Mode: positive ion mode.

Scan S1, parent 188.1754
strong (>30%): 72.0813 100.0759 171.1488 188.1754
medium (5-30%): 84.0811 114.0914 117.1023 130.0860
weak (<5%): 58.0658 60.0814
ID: Putatively N1-Acetylspermidine (C9H21N3O, [M+H]+): CC(=O)NCCCNCCCCN. Compound class: Organic acids and derivatives > Carboximidic acids and derivatives. Retention 1.4 min.
Peaks: m/z 188.1754 C9H22N3O+ precursor | m/z 171.1488 C9H19N2O+ (loss of NH3) | m/z 117.1023 C5H13N2O+ (*NCCCNC(C)=O) | m/z 114.0914 C6H12NO+ (loss of C3H10N2) | m/z 100.0759 C5H10NO+ (*CCCNC(C)=O) | m/z 84.0811 C5H10N+ (loss of C4H12N2O) | m/z 72.0813 C4H10N+ (*CCCCN) | m/z 60.0814 C3H10N+ (loss of C6H12N2O) | m/z 58.0658 C3H8N+ (loss of C6H14N2O)

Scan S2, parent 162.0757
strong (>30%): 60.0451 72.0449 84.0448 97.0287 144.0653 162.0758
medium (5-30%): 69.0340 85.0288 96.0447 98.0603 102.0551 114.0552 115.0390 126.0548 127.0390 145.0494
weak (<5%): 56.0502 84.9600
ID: The ion is C6H12NO4+. Estimated probability 1.00. Retention 1.4 min.
Peaks: m/z 162.0758 C6H12NO4+ precursor | m/z 145.0494 C6H9O4+ (loss of NH3) | m/z 144.0653 C6H10NO3+ (loss of H2O) | m/z 127.0390 C6H7O3+ (loss of H2O + NH3) | m/z 126.0548 C6H8NO2+ (loss of 2 H2O) | m/z 115.0390 C5H7O3+ (loss of CH5NO) | m/z 114.0552 C5H8NO2+ (loss of CH4O2) | m/z 102.0551 C4H8NO2+ (loss of C2H4O2) | m/z 98.0603 C5H8NO+ (loss of CH2O2 + H2O) | m/z 97.0287 C5H5O2+ (loss of CH7NO2) | m/z 96.0447 C5H6NO+ (loss of CH6O3) | m/z 85.0288 C4H5O2+ (loss of C2H7NO2) | m/z 84.0448 C4H6NO+ (loss of C2H6O3) | m/z 72.0449 C3H6NO+ (loss of C3H6O3) | m/z 69.0340 C4H5O+ (loss of C2H7NO3) | m/z 60.0451 C2H6NO+ (loss of C4H6O3) | m/z 56.0502 C3H6N+ (loss of C3H6O4)

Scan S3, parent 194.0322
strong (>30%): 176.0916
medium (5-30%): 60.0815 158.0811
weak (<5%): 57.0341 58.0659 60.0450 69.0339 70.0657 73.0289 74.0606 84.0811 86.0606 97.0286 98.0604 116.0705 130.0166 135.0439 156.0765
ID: No confident match or formula. Retention 1.4 min.

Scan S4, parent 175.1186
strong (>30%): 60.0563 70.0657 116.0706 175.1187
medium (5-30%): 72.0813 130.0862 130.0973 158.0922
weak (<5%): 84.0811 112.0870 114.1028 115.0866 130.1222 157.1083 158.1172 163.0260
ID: Neutral formula C6H14N4O2 ([M+H]+); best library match Arginine, SMILES N=C(N)NCCCC(N)C(=O)O. Retention 1.4 min.
Peaks: m/z 175.1187 C6H15N4O2+ precursor | m/z 158.0922 C6H12N3O2+ (loss of NH3) | m/z 157.1083 C6H13N4O+ (loss of H2O) | m/z 130.0973 C5H12N3O+ (loss of CH3NO) | m/z 116.0706 C5H10NO2+ (*CCCC(N)C(=O)O) | m/z 115.0866 C5H11N2O+ (loss of CH4N2O) | m/z 114.1028 C5H12N3+ (loss of CH3NO2) | m/z 112.0870 C5H10N3+ (loss of CH5NO2) | m/z 72.0813 C4H10N+ (loss of C2H5N3O2) | m/z 70.0657 C4H8N+ (loss of C2H7N3O2)

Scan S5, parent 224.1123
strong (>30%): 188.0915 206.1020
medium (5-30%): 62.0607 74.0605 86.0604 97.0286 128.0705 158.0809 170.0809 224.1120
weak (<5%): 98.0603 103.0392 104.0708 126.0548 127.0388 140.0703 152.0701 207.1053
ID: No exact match. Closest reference: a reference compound, CC(NC(C=O)C(O)C(O)C(O)CO)C(O)O ([M+H]+ 254.1234), shifted by -30.0106 (-CH2O). Ion C8H18NO6+, neutral C8H17NO6. Retention 1.4 min.
Peaks: m/z 224.1120 C8H18NO6+ precursor | m/z 206.1020 C8H16NO5+ (loss of H2O) | m/z 188.0915 C8H14NO4+ (loss of 2 H2O) | m/z 170.0809 C8H12NO3+ (loss of 3 H2O) | m/z 158.0809 C7H12NO3+ (loss of CH6O3) | m/z 152.0701 C8H10NO2+ (loss of H8O4) | m/z 140.0703 C7H10NO2+ (loss of CH8O4) | m/z 128.0705 C6H10NO2+ (loss of C2H8O4) | m/z 127.0388 C6H7O3+ (loss of C2H11NO3) | m/z 126.0548 C6H8NO2+ (loss of C2H10O4) | m/z 104.0708 C4H10NO2+ (loss of C4H8O4) | m/z 103.0392 C4H7O3+ (loss of C4H11NO3) | m/z 98.0603 C5H8NO+ (loss of C3H10O5) | m/z 97.0286 C5H5O2+ (loss of C3H13NO4) | m/z 86.0604 C4H8NO+ (loss of C4H10O5) | m/z 74.0605 C3H8NO+ (loss of C5H10O5) | m/z 62.0607 C2H8NO+ (loss of C6H10O5)

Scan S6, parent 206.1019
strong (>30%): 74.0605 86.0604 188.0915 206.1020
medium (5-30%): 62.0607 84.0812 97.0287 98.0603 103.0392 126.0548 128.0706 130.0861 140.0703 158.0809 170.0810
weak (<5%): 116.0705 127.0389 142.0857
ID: The ion is C8H16NO5+. Likely class: Organooxygen compounds. Estimated probability 0.99. Possibly an in-source product of S5. Retention 1.4 min.
Peaks: m/z 206.1020 C8H16NO5+ precursor | m/z 188.0915 C8H14NO4+ (loss of H2O) | m/z 170.0810 C8H12NO3+ (loss of 2 H2O) | m/z 158.0809 C7H12NO3+ (loss of CH4O2) | m/z 142.0857 C7H12NO2+ (loss of CH2O2 + H2O) | m/z 140.0703 C7H10NO2+ (loss of CH6O3) | m/z 130.0861 C6H12NO2+ (loss of C2H4O3) | m/z 128.0706 C6H10NO2+ (loss of C2H6O3) | m/z 127.0389 C6H7O3+ (loss of C2H9NO2) | m/z 126.0548 C6H8NO2+ (loss of C2H8O3) | m/z 116.0705 C5H10NO2+ (loss of C3H6O3) | m/z 103.0392 C4H7O3+ (loss of C4H9NO2) | m/z 98.0603 C5H8NO+ (loss of C3H8O4) | m/z 97.0287 C5H5O2+ (loss of C3H11NO3) | m/z 86.0604 C4H8NO+ (loss of C4H8O4) | m/z 84.0812 C5H10N+ (loss of C3H6O5) | m/z 74.0605 C3H8NO+ (loss of C5H8O4) | m/z 62.0607 C2H8NO+ (loss of C6H8O4)

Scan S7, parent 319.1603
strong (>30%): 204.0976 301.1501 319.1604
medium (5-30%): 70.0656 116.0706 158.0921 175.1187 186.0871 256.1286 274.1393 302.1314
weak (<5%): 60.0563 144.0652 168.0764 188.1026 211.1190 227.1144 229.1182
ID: Likely formula C12H22N4O6 ([M+H]+, ion C12H23N4O6+). Estimated probability 0.87. Retention 1.4 min.
Chance of each structure for C12H22N4O6 [M+H]+: Imidazolone A, NC(CCCN=C1NC(=O)C(CC(O)C(O)CO)N1)C(=O)O 0.32 | NC1=NC(CC(O)C(O)CO)C(=O)N1CCCC(N)C(=O)O 0.09 | N=C1NC(=O)C(CC(O)C(O)CO)N1CCCC(N)C(=O)O 0.07 | CC1(O)NC(=NCCCC(N)C(=O)O)NC(C)(C(=O)O)C1O 0.04 | none of these 0.48
Peaks: m/z 319.1604 C12H23N4O6+ precursor | m/z 301.1501 C12H21N4O5+ (loss of H2O) | m/z 274.1393 C11H20N3O5+ (loss of CH3NO) | m/z 256.1286 C11H18N3O4+ (loss of CH5NO2) | m/z 229.1182 C10H17N2O4+ (loss of C2H6N2O2) | m/z 204.0976 C7H14N3O4+ (loss of C5H9NO2) | m/z 188.1026 C7H14N3O3+ (loss of C5H9NO3) | m/z 186.0871 C7H12N3O3+ (loss of C5H11NO3) | m/z 175.1187 C6H15N4O2+ (loss of C6H8O4) | m/z 158.0921 C6H12N3O2+ (loss of C6H11NO4) | m/z 144.0652 C6H10NO3+ (loss of C6H13N3O3) | m/z 116.0706 C5H10NO2+ | m/z 70.0656 C4H8N+

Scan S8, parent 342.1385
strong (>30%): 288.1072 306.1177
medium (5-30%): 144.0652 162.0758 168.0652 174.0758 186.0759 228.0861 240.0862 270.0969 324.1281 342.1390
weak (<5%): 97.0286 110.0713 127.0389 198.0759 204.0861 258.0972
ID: Likely formula C12H23NO10 ([M+H]+, ion C12H24NO10+). Estimated probability 0.98. Retention 1.4 min.
Peaks: m/z 342.1390 C12H24NO10+ precursor | m/z 324.1281 C12H22NO9+ (loss of H2O) | m/z 306.1177 C12H20NO8+ (loss of 2 H2O) | m/z 288.1072 C12H18NO7+ (loss of 3 H2O) | m/z 270.0969 C12H16NO6+ (loss of H8O4) | m/z 258.0972 C11H16NO6+ (loss of CH8O4) | m/z 240.0862 C11H14NO5+ (loss of CH10O5) | m/z 228.0861 C10H14NO5+ (loss of C2H10O5) | m/z 186.0759 C8H12NO4+ (loss of C4H12O6) | m/z 174.0758 C7H12NO4+ (loss of C5H12O6) | m/z 168.0652 C8H10NO3+ (loss of C4H14O7) | m/z 162.0758 C6H12NO4+ (loss of C6H12O6) | m/z 144.0652 C6H10NO3+ (loss of C6H14O7)

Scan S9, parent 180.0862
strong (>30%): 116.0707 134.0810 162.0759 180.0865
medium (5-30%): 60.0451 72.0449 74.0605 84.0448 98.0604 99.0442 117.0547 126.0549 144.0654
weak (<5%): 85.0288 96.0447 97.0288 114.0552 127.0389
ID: Likely formula C6H13NO5 ([M+H]+, ion C6H14NO5+). Estimated probability 0.97. Retention 1.4 min.
Chance of each structure for C6H13NO5 [M+H]+: 2-(2,3,4-trihydroxybutylamino)acetic acid, O=C(O)CNCC(O)C(O)CO 0.17 | CNC(C(=O)O)C(O)C(O)CO (in silico) 0.04 | none of these 0.79
Peaks: m/z 180.0865 C6H14NO5+ precursor | m/z 162.0759 C6H12NO4+ (loss of H2O) | m/z 144.0654 C6H10NO3+ (loss of 2 H2O) | m/z 134.0810 C5H12NO3+ (loss of CH2O2) | m/z 126.0549 C6H8NO2+ (loss of 3 H2O) | m/z 117.0547 C5H9O3+ (loss of CH5NO2) | m/z 116.0707 C5H10NO2+ (loss of CH2O2 + H2O) | m/z 114.0552 C5H8NO2+ (loss of CH6O3) | m/z 99.0442 C5H7O2+ (loss of CH7NO3) | m/z 98.0604 C5H8NO+ (loss of CH6O4) | m/z 96.0447 C5H6NO+ (loss of CH8O4) | m/z 85.0288 C4H5O2+ (loss of C2H9NO3) | m/z 84.0448 C4H6NO+ (loss of C2H8O4) | m/z 74.0605 C3H8NO+ (loss of C3H6O4) | m/z 72.0449 C3H6NO+ (loss of C3H8O4) | m/z 60.0451 C2H6NO+ (loss of C4H8O4)

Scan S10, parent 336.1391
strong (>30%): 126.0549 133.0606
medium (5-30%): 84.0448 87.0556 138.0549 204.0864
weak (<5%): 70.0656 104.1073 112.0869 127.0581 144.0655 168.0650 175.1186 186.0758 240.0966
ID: Neutral formula C12H21N3O8 ([M+H]+); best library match Aspartylglycosamine, SMILES CC(=O)NC1C(NC(=O)CC(N)C(=O)O)OC(CO)C(O)C1O. (Lipids and lipid-like molecules / Fatty Acyls). Retention 1.4 min.
Peaks: m/z 204.0864 C8H14NO5+ HexNAc oxonium | m/z 186.0758 C8H12NO4+ (loss of C4H10N2O4) | m/z 168.0650 C8H10NO3+ (loss of C4H12N2O5) | m/z 144.0655 C6H10NO3+ (loss of C6H12N2O5) | m/z 138.0549 C7H8NO2+ (loss of C5H14N2O6) | m/z 133.0606 C4H9N2O3+ (*NC(=O)CC(N)C(=O)O) | m/z 126.0549 C6H8NO2+ | m/z 87.0556 C3H7N2O+ | m/z 84.0448 C4H6NO+

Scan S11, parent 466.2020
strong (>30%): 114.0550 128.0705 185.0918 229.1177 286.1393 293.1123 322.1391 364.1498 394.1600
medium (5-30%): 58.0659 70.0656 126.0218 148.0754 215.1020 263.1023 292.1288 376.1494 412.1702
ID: Likely formula C18H31N3O11 ([M+H]+, ion C18H32N3O11+). Estimated probability 0.92. Retention 1.4 min.
Peaks: m/z 412.1702 C18H26N3O8+ (loss of 3 H2O) | m/z 394.1600 C18H24N3O7+ (loss of H8O4) | m/z 376.1494 C18H22N3O6+ (loss of H10O5) | m/z 364.1498 C17H22N3O6+ (loss of CH10O5) | m/z 322.1391 C15H20N3O5+ (loss of C3H12O6) | m/z 286.1393 C12H20N3O5+ (loss of C6H12O6) | m/z 229.1177 C10H17N2O4+ | m/z 215.1020 C9H15N2O4+ | m/z 185.0918 C8H13N2O3+ | m/z 148.0754 C9H10NO+ | m/z 128.0705 C6H10NO2+ | m/z 114.0550 C5H8NO2+ | m/z 70.0656 C4H8N+ | m/z 58.0659 C3H8N+

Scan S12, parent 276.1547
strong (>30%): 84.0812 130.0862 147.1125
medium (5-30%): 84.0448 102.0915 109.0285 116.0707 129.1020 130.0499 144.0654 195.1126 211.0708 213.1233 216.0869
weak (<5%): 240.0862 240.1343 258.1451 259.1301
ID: [M+H]+ of C11H21N3O5; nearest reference NC(CCCCNC(=O)CCC(N)C(=O)O)C(=O)O, or a close isomer. Retention 1.4 min.
Peaks: m/z 258.1451 C11H20N3O4+ (loss of H2O) | m/z 213.1233 C10H17N2O3+ (loss of CH5NO2) | m/z 195.1126 C10H15N2O2+ (loss of CH7NO3) | m/z 147.1125 C6H15N2O2+ (loss of C5H7NO3) | m/z 130.0862 C6H12NO2+ (loss of C5H10N2O3) | m/z 130.0499 C5H8NO3+ (loss of C6H14N2O2) | m/z 129.1020 C6H13N2O+ (loss of C5H9NO4) | m/z 102.0915 C5H12NO+ (loss of C6H10N2O4) | m/z 84.0812 C5H10N+ (loss of C6H12N2O5) | m/z 84.0448 C4H6NO+ (loss of C7H16N2O4)

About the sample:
Species: Mus musculus
Treatment: high-fat diet
Study: The effect of Hyperoside in High-fat Fed mus on Metabolism
Repository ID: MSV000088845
